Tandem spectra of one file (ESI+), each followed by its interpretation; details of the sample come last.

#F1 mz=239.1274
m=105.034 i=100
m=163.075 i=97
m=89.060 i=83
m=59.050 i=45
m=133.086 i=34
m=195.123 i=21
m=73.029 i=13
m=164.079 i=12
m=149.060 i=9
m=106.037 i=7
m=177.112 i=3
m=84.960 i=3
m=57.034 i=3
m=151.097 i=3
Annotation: Ion C13H19O4+, likely [M+H]+ of C13H18O4; structure open. Eluted at 0.1 min.
Ranked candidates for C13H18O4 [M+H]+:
2-[2-(2-methoxyethoxy)ethoxy]-1-phenylethanone, COCCOCCOCC(=O)c1ccccc1: 14%
1-(2-hydroxypropoxy)propan-2-yl benzoate, CC(O)COCC(C)OC(=O)c1ccccc1: 9%
something else: 77%

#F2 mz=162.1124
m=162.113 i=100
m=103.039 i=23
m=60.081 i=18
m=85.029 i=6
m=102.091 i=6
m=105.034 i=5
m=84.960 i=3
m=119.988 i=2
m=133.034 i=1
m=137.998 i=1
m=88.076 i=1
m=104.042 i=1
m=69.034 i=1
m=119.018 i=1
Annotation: Peaks explained: 103.039 C4H7O3+, 85.029 C4H5O2+, 60.081 C3H10N+. Ion formula C7H16NO3+; adduct and structure open. Eluted at 0.3 min.

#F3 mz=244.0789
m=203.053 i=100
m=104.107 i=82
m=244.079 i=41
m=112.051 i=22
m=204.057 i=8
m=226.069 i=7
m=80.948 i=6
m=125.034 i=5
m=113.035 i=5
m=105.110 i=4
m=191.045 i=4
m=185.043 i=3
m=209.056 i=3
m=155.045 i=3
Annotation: Ion C8H15NNaO6+, likely [M+Na]+ of C8H15NO6; structure open. Class: Organooxygen compounds. Eluted at 0.3 min.
Ranked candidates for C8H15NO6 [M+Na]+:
N-acetylglucosamine, CC(=O)NC1C(O)OC(CO)C(O)C1O: 6%
N#CCC(O)C(O)C(O)C(O)C(O)CO (in silico): 5%
N-Acetyl-D-Mannosamine, CC(=O)NC(C=O)C(O)C(O)C(O)CO: 4%
2-ethanimidoyl-6-(hydroxymethyl)oxane-2,3,4,5-tetrol, CC(=N)C1(O)OC(CO)C(O)C(O)C1O: 3%
something else: 82%

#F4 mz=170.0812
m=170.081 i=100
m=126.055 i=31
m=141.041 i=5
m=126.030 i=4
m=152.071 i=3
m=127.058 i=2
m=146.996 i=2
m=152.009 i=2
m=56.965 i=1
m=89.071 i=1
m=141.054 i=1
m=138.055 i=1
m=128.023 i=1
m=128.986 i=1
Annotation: Ion formula C8H12NO3+; adduct and structure open. Eluted at 0.4 min.
Ranked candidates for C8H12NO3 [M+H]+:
1-(2-hydroxyethyl)-2-methylpyridin-1-ium-3,4-diol, Cc1c(O)c(O)cc[n+]1CCO: 31%
something else: 69%

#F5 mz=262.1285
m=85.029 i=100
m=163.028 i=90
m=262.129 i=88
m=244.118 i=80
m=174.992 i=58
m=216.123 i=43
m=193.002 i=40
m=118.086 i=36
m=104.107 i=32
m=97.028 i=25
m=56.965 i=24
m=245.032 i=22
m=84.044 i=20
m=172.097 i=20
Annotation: [M+H]+ of CAR 4:1;O2, C11H19NO6 (rule-based lipid annotation). Eluted at 0.4 min.

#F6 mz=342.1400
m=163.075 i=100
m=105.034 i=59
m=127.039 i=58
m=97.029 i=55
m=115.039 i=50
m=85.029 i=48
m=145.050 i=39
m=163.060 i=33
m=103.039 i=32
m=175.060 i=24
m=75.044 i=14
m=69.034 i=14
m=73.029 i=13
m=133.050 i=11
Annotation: Ion C12H24NO10+, likely [M+NH4]+ of C12H20O10; structure open. Eluted at 0.4 min.

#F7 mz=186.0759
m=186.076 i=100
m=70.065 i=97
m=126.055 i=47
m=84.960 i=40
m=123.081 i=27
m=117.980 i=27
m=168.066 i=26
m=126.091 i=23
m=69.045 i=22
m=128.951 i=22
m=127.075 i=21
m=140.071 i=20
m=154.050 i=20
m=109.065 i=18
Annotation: Ion formula C8H12NO4+; adduct and structure open. Eluted at 0.4 min.

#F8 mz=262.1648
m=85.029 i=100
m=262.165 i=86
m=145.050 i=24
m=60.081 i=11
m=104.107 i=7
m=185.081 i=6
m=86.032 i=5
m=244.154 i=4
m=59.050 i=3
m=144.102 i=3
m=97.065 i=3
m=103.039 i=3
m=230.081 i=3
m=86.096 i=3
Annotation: CAR 5:0;O, C12H23NO5, [M+H]+; acylcarnitine by its class-specific fragments. Eluted at 0.4 min.

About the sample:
Sample origin: Homo sapiens
MS platform: Q Exactive
Time: day 6
Material: oral cavity swab
Extract: ethanol-water (9:1)
Method: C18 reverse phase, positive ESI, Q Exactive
